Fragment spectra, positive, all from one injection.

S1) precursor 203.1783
105.069 | 100 [C8H9+ (C7H14 lost)]
81.070 | 79 [C6H9+]
121.101 | 77 [C9H13+ (C6H10 lost)]
93.070 | 65 [C7H9+]
119.086 | 64 [C9H11+ (C6H12 lost)]
91.054 | 55 [C7H7+]
145.102 | 44
95.085 | 43 [C7H11+]
109.102 | 42 [C8H13+ (C7H10 lost)]
147.116 | 42
149.138 | 37
117.071 | 29 [C9H9+ (C6H14 lost)]
161.136 | 26
79.054 | 26 [C6H7+]
79.059 | 25
107.086 | 23 [C8H11+ (C7H12 lost)]
160.123 | 23
148.123 | 21
138.995 | 20
131.085 | 18 [C10H11+ (C5H12 lost)]
133.100 | 18 [C10H13+ (C5H10 lost)]
132.091 | 18
173.136 | 16
134.102 | 15
174.139 | 15
106.070 | 14
123.116 | 14 [C9H15+ (C6H8 lost)]
81.897 | 12
Call: Composition C15H23+; not identified further. Retention time: 674 s.
Possible structures for C15H24O [M+H-H2O]+ (probability): b-Caryophyllene oxide, C=C1CCC2OC2(C)CCC2C1CC2(C)C, p=0.26 | something else, p=0.74

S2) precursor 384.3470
338.342 | 100 [C22H44NO+ (CH2O2 lost)]
97.101 | 23 [C7H13+]
339.346 | 20
321.316 | 20 [C22H41O+ (CH5NO2 lost)]
83.086 | 16 [C6H11+]
95.085 | 13 [C7H11+]
111.118 | 11
303.309 | 10
114.092 | 10 [C6H12NO+]
109.100 | 8 [C8H13+]
100.076 | 8 [C5H10NO+]
135.116 | 8 [C10H15+]
121.100 | 7
97.065 | 7 [C6H9O+]
81.069 | 6 [C6H9+]
123.120 | 6
125.132 | 5 [C9H17+]
322.327 | 5
128.107 | 5 [C7H14NO+]
69.070 | 5 [C5H9+]
111.082 | 4
240.230 | 4
304.326 | 4
57.070 | 4 [C4H9+]
340.351 | 4
79.054 | 4
149.131 | 4
125.094 | 4
Call: Likely formula C23H45NO3 ([M+H]+, ion C23H46NO3+). Retention time: 671 s.

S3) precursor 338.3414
338.341 | 100 [C22H44NO+ precursor]
57.070 | 65 [C4H9+]
83.085 | 46 [C6H11+]
55.054 | 46 [C4H7+]
69.070 | 44 [C5H9+]
97.101 | 42 [C7H13+]
321.315 | 32 [C22H41O+ (NH3 lost)]
95.085 | 26 [C7H11+]
303.304 | 22 [C22H39+ (H2O + NH3 lost)]
81.070 | 22 [C6H9+]
100.075 | 22 [C5H10NO+]
114.091 | 21 [C6H12NO+]
71.085 | 20 [C5H11+]
111.117 | 20 [C8H15+]
109.101 | 18 [C8H13+]
135.117 | 17 [C10H15+]
128.107 | 16 [C7H14NO+]
121.101 | 16 [C9H13+]
111.080 | 13 [C7H11O+]
149.132 | 12 [C11H17+]
107.085 | 11 [C8H11+]
97.065 | 11 [C6H9O+]
93.070 | 10 [C7H9+]
163.148 | 10 [C12H19+]
125.095 | 9 [C8H13O+]
142.123 | 9 [C8H16NO+]
67.054 | 9 [C5H7+]
85.101 | 8 [C6H13+]
Call: [M+H]+ of FA 22:1 amide, C22H43NO; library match, given at the level the spectrum supports. The chain is known only by its carbons and double bonds. Belongs to fatty acid amide. Retention time: 688 s.

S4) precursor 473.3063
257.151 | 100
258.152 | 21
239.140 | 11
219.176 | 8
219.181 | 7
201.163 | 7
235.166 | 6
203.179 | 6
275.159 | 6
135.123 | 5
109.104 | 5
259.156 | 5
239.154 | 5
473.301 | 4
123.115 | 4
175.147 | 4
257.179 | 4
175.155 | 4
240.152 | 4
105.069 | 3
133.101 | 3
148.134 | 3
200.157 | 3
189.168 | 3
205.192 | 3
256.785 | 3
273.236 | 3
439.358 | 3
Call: No confident match or formula. Retention time: 667 s.

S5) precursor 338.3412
338.341 | 100 [C22H44NO+ precursor]
97.101 | 60 [C7H13+]
83.086 | 52 [C6H11+]
57.070 | 49 [C4H9+]
321.314 | 38 [C22H41O+ (NH3 lost)]
55.054 | 38 [C4H7+]
111.117 | 33 [C8H15+]
95.085 | 32 [C7H11+]
69.070 | 31 [C5H9+]
109.101 | 26 [C8H13+]
114.092 | 25 [C6H12NO+]
135.116 | 24 [C10H15+]
100.075 | 24 [C5H10NO+]
97.064 | 23 [C6H9O+]
81.070 | 22 [C6H9+]
303.303 | 22
121.101 | 21 [C9H13+]
71.086 | 16 [C5H11+]
111.081 | 16 [C7H11O+]
125.132 | 16 [C9H17+]
149.131 | 16 [C11H17+]
93.070 | 15 [C7H9+]
163.149 | 15 [C12H19+]
125.096 | 14 [C8H13O+]
142.122 | 14 [C8H16NO+]
128.107 | 14 [C7H14NO+]
156.140 | 13
198.185 | 12 [C12H24NO+]
Call: Composition C22H44NO+; not identified further. Class: Fatty Acyls. Retention time: 687 s.

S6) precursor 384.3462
338.342 | 100 [C22H44NO+ (CH2O2 lost)]
339.343 | 27
321.313 | 18
97.100 | 16 [C7H13+]
100.076 | 15 [C5H10NO+]
83.086 | 14 [C6H11+]
321.325 | 13
95.086 | 12 [C7H11+]
111.117 | 8 [C8H15+]
81.070 | 8 [C6H9+]
93.069 | 7 [C7H9+]
303.311 | 7
114.092 | 7 [C6H12NO+]
121.102 | 7 [C9H13+]
57.070 | 7 [C4H9+]
55.055 | 6 [C4H7+]
107.086 | 6 [C8H11+]
109.102 | 6
111.081 | 6 [C7H11O+]
128.107 | 5 [C7H14NO+]
135.116 | 5 [C10H15+]
69.070 | 5 [C5H9+]
142.123 | 5 [C8H16NO+]
322.319 | 4
149.131 | 4
85.102 | 4
125.137 | 4
125.134 | 4
Call: Likely formula C23H45NO3 ([M+H]+, ion C23H46NO3+). Retention time: 669 s.

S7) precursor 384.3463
338.341 | 100 [C22H44NO+ (CH2O2 lost)]
339.347 | 24
97.101 | 18 [C7H13+]
321.317 | 16
95.086 | 14 [C7H11+]
303.302 | 10
83.085 | 9 [C6H11+]
135.116 | 9 [C10H15+]
109.101 | 9 [C8H13+]
86.060 | 8 [C4H8NO+]
100.075 | 7 [C5H10NO+]
114.092 | 7
69.070 | 7 [C5H9+]
97.065 | 6 [C6H9O+]
121.102 | 6 [C9H13+]
93.069 | 6 [C7H9+]
128.106 | 5 [C7H14NO+]
142.121 | 5
123.117 | 5 [C9H15+]
303.315 | 5
107.085 | 5 [C8H11+]
322.315 | 5
111.116 | 5 [C8H15+]
81.070 | 4 [C6H9+]
156.138 | 4 [C9H18NO+]
85.101 | 4 [C6H13+]
322.325 | 4
322.335 | 4
Call: Likely formula C23H45NO3 ([M+H]+, ion C23H46NO3+). Retention time: 670 s.

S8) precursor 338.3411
338.342 | 100 [C22H44NO+ precursor]
97.101 | 95 [C7H13+]
83.085 | 75 [C6H11+]
111.117 | 57 [C8H15+]
57.070 | 41 [C4H9+]
100.076 | 40 [C5H10NO+]
109.101 | 38 [C8H13+]
95.086 | 37 [C7H11+]
321.312 | 36
114.091 | 35 [C6H12NO+]
121.102 | 33 [C9H13+]
55.054 | 31 [C4H7+]
111.081 | 30 [C7H11O+]
81.070 | 29 [C6H9+]
135.117 | 28 [C10H15+]
128.106 | 27 [C7H14NO+]
69.070 | 27 [C5H9+]
107.085 | 25 [C8H11+]
142.123 | 24 [C8H16NO+]
303.310 | 24
93.070 | 24 [C7H9+]
149.134 | 24
97.065 | 20 [C6H9O+]
123.117 | 20 [C9H15+]
71.085 | 19 [C5H11+]
163.149 | 19 [C12H19+]
125.095 | 18 [C8H13O+]
79.054 | 15 [C6H7+]
Call: FA 22:1 amide, C22H43NO, [M+H]+ (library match). The chain is known only by its carbons and double bonds. Class: fatty acid amide. Retention time: 661 s.

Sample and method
Species: Dictyotales
MS platform: UHPLC-ESI-MS qTof
Preparation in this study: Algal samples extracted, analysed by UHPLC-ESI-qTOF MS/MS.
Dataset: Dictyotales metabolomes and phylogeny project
